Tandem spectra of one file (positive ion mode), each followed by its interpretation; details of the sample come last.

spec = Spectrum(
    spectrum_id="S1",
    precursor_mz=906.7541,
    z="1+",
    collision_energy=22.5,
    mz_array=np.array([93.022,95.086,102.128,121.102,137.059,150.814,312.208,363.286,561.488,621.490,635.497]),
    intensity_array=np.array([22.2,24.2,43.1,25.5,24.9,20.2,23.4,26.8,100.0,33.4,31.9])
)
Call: Composition C58H100NO6+; not identified further. Estimated probability 0.93. RT 13.4 min.
Fragment ions: 95.086 C7H11+; 121.102 C9H13+; 137.059 C8H9O2+; 312.208 C21H28O2+•; 561.488 C36H65O4+; 621.490 C41H65O4+

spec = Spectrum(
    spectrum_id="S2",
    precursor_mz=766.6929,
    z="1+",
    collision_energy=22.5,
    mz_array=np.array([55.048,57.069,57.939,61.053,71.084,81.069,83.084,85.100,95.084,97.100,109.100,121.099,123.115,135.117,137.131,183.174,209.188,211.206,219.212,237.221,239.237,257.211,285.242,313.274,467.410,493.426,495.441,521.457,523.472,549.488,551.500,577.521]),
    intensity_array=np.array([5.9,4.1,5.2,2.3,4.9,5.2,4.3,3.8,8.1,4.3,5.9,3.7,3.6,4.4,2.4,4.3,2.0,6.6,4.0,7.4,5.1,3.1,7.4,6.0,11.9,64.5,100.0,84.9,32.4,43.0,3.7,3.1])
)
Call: [M+NH4]+ of TG 44:1, C47H88O6 (rule-based lipid annotation). RT 13.4 min.
Fragment ions: 57.069 C4H9+; 135.117 C10H15+; 183.174 C12H23O+; 211.206 C14H27O+; 219.212 C16H27+; 237.221 C16H29O+; 239.237 C16H31O+; 285.242 C17H33O3+; 313.274 C19H37O3+; 467.410 C29H55O4+; 493.426 C31H57O4+; 495.441 C31H59O4+; 521.457 C33H61O4+; 523.472 C33H63O4+; 549.488 C35H65O4+

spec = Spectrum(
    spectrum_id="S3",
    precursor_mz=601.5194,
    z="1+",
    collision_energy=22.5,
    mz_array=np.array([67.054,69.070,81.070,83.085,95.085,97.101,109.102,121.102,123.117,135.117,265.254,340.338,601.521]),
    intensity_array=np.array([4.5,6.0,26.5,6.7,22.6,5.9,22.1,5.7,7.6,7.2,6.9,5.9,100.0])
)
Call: Ion formula probably C39H69O4+. RT 13.4 min.
Fragment ions: 67.054 C5H7+; 69.070 C5H9+; 81.070 C6H9+; 83.085 C6H11+; 95.085 C7H11+; 97.101 C7H13+; 109.102 C8H13+; 123.117 C9H15+; 135.117 C10H15+; 265.254 C18H33O+; 601.521 C39H69O4+ precursor

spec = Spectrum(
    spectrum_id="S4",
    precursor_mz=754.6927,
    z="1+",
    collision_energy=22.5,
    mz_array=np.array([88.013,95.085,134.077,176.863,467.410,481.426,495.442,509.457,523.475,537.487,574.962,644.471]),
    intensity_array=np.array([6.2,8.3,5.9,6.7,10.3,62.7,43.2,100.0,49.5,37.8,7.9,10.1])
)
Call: [M+NH4]+ of TG 43:0, C46H88O6 (rule-based lipid annotation). RT 13.5 min.
Fragment ions: 95.085 C7H11+; 467.410 C29H55O4+; 481.426 C30H57O4+; 495.442 C31H59O4+; 509.457 C32H61O4+; 523.475 C33H63O4+; 537.487 C34H65O4+

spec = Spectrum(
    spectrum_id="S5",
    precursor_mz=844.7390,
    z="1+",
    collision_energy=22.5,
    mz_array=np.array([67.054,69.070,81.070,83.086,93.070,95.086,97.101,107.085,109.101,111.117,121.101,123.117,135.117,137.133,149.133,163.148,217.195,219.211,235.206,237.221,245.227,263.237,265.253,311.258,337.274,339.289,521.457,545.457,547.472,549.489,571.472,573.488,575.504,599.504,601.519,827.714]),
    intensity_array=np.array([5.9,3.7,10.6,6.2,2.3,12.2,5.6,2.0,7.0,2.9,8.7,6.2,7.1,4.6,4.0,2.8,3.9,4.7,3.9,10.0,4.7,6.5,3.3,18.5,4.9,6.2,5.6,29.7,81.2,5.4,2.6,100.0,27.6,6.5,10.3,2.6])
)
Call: triacylglycerol; TG 50:4; C53H94O6; [M+NH4]+. Only the total of carbons and double bonds is known. RT 13.5 min.
Fragment ions: 67.054 C5H7+; 81.070 C6H9+; 83.086 C6H11+; 95.086 C7H11+; 97.101 C7H13+; 109.101 C8H13+; 121.101 C9H13+; 123.117 C9H15+; 135.117 C10H15+; 137.133 C10H17+; 219.211 C16H27+; 237.221 C16H29O+; 245.227 C18H29+; 263.237 C18H31O+; 311.258 C19H35O3+; 337.274 C21H37O3+; 339.289 C21H39O3+; 521.457 C33H61O4+; 545.457 C35H61O4+; 547.472 C35H63O4+; 549.489 C35H65O4+; 573.488 C37H65O4+; 575.504 C37H67O4+; 599.504 C39H67O4+; 601.519 C39H69O4+

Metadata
Sample origin: Homo sapiens
MS platform: Thermo Q Exactive Orbitrap
Method: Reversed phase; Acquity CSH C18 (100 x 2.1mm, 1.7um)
Material: HepG2 cells
Time: 24 h
Strain: HepG2
Treatment: untreated control
Title: Monophasic lipidomics extraction in cancer cell line
